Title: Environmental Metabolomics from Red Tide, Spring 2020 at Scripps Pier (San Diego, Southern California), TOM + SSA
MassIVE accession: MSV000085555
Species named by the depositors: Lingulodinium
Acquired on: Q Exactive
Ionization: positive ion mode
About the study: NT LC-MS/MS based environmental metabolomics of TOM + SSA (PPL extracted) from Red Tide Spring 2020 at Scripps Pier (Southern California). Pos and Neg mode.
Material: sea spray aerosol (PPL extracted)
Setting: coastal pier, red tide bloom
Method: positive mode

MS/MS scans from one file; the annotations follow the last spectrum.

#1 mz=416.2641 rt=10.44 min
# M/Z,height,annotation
83.086,100,C6H11+
155.107,17,C9H15O2+
245.139,13,C12H21O5+ (loss of C9H17NO2)
319.285,11,
173.117,11,C9H17O3+
151.097,10,C6H15O4+
227.128,9,C12H19O4+ (loss of C9H19NO3)
101.097,9,C6H13O+
89.060,8,C4H9O2+
81.071,7,C6H9+
127.076,7,C7H11O2+
95.086,5,C7H11+
109.102,4,C8H13+
133.086,4,C6H13O3+
#2 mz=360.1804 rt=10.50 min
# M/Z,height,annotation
163.075,100,C10H11O2+ (loss of C10H15NO3)
105.034,48,C7H5O+
91.055,15,C7H7+
268.300,10,
#3 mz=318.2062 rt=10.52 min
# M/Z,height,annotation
206.081,100,C11H12NO3+ (loss of C8H16)
318.206,90,C19H28NO3+ precursor
188.071,67,C11H10NO2+ (loss of C8H18O)
144.081,18,C10H10N+ (loss of C9H18O3)
105.034,8,C7H5O+
176.071,5,C10H10NO2+ (loss of C9H18O)
132.081,4,C9H10N+ (loss of C10H18O3)
#4 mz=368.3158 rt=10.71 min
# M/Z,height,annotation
306.279,100,C20H36NO+ (loss of C2H6O2)
106.087,32,C4H12NO2+
220.120,29,
327.229,13,
219.117,10,
95.086,6,C7H11+
81.071,6,C6H9+
91.055,5,C7H7+
98.060,5,C5H8NO+
249.095,5,
133.101,4,C10H13+
238.116,4,
#5 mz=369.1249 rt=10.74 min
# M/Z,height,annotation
369.125,100,C21H22O4P+ precursor
166.078,17,C13H10+•
261.067,15,C14H14O3P+ (loss of C7H8O)
165.070,9,C13H9+
91.055,8,C7H7+
279.078,5,
256.124,3,
181.101,3,C14H13+ (loss of C7H9O4P)
324.326,3,
243.057,2,
307.281,2,
109.065,2,C7H9O+
179.086,2,C14H11+ (loss of C7H11O4P)
107.050,2,C7H7O+
189.031,2,C7H10O4P+ (loss of C14H12)
81.071,2,C6H9+
95.086,1,C7H11+
153.070,1,C12H9+
109.101,1,C8H13+
143.085,1,C11H11+
328.232,1,
241.101,1,C19H13+ (loss of C2H9O4P)
196.088,1,
327.077,1,
199.112,1,C14H15O+ (loss of C7H7O3P)
121.102,1,C9H13+
133.101,1,C10H13+
131.086,1,C10H11+

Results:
1 (416.2641): Best ion formula, uncertain: C21H38NO7+.
2 (360.1804): Composition C20H26NO5+; not identified further.
3 (318.2062): Composition C19H28NO3+; not identified further. Estimated probability 1.00.
4 (368.3158): C22H42NO3+; most likely C22H41NO3 as [M+H]+. No structure assigned.
5 (369.1249): C21H22O4P+; most likely C21H21O4P as [M+H]+. No structure assigned.
Possible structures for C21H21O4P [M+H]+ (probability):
  Tris(4-methylphenyl) phosphate, Cc1ccc(OP(=O)(Oc2ccc(C)cc2)Oc2ccc(C)cc2)cc1 (0.20)
  Tri-o-tolyl phosphate, Cc1ccccc1OP(=O)(Oc1ccccc1C)Oc1ccccc1C (0.16)
  Tri-m-Tolyl Phosphate, Cc1cccc(OP(=O)(Oc2cccc(C)c2)Oc2cccc(C)c2)c1 (0.08)
  other (0.56)
